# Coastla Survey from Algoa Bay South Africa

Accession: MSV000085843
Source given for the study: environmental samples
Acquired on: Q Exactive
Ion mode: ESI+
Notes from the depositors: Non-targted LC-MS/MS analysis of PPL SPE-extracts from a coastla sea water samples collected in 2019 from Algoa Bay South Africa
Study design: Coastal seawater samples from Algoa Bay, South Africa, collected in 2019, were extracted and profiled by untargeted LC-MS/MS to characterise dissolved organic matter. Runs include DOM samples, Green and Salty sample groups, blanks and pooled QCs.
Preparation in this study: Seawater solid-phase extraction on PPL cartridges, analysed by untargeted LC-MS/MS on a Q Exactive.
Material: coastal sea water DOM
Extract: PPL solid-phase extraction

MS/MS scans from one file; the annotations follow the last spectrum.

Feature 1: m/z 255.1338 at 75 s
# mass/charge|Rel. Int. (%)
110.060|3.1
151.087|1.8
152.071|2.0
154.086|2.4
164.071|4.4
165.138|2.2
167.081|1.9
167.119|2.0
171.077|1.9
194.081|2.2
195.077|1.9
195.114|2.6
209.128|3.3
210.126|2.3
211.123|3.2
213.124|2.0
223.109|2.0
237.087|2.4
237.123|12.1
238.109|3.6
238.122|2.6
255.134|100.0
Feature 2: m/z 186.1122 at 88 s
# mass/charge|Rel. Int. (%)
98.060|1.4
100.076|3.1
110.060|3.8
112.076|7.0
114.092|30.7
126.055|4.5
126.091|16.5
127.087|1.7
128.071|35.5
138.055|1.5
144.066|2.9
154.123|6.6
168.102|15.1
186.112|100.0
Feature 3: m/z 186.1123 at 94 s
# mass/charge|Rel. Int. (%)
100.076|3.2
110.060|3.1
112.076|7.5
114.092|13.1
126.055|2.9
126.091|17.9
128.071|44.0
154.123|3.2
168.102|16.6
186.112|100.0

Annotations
1 (255.1338): The ion is C12H19N2O4+.
Peaks: m/z 110.060 C6H8NO+ (C6H11NO3 lost); m/z 151.087 C8H11N2O+ (C4H8O3 lost); m/z 152.071 C8H10NO2+ (C4H9NO2 lost); m/z 154.086 C8H12NO2+ (C4H7NO2 lost); m/z 164.071 C9H10NO2+ (C3H9NO2 lost); m/z 165.138 C10H17N2+ (C2H2O4 lost); m/z 167.081 C8H11N2O2+ (C4H8O2 lost); m/z 167.119 C9H15N2O+ (C3H4O3 lost); m/z 171.077 C7H11N2O3+ (C5H8O lost); m/z 194.081 C10H12NO3+ (C2H7NO lost); m/z 195.077 C9H11N2O3+ (C3H8O lost); m/z 195.114 C10H15N2O2+ (C2H4O2 lost); m/z 209.128 C11H17N2O2+ (CH2O2 lost); m/z 213.124 C10H17N2O3+ (C2H2O lost); m/z 223.109 C11H15N2O3+ (CH4O lost); m/z 237.123 C12H17N2O3+ (H2O lost); m/z 255.134 precursor
2 (186.1122): The ion is C9H16NO3+.
Peaks: m/z 98.060 C5H8NO+ (C4H8O2 lost); m/z 100.076 C5H10NO+ (C4H6O2 lost); m/z 110.060 C6H8NO+ (C3H8O2 lost); m/z 112.076 C6H10NO+ (C3H6O2 lost); m/z 114.092 C6H12NO+ (C3H4O2 lost); m/z 126.055 C6H8NO2+ (C3H8O lost); m/z 126.091 C7H12NO+ (C2H4O2 lost); m/z 128.071 C6H10NO2+ (C3H6O lost); m/z 138.055 C7H8NO2+ (C2H8O lost); m/z 144.066 C6H10NO3+ (C3H6 lost); m/z 168.102 C9H14NO2+ (H2O lost); m/z 186.112 precursor
3 (186.1123): The ion is C9H16NO3+.
Peaks: m/z 100.076 C5H10NO+ (C4H6O2 lost); m/z 110.060 C6H8NO+ (C3H8O2 lost); m/z 112.076 C6H10NO+ (C3H6O2 lost); m/z 114.092 C6H12NO+ (C3H4O2 lost); m/z 126.055 C6H8NO2+ (C3H8O lost); m/z 126.091 C7H12NO+ (C2H4O2 lost); m/z 128.071 C6H10NO2+ (C3H6O lost); m/z 168.102 C9H14NO2+ (H2O lost); m/z 186.112 precursor
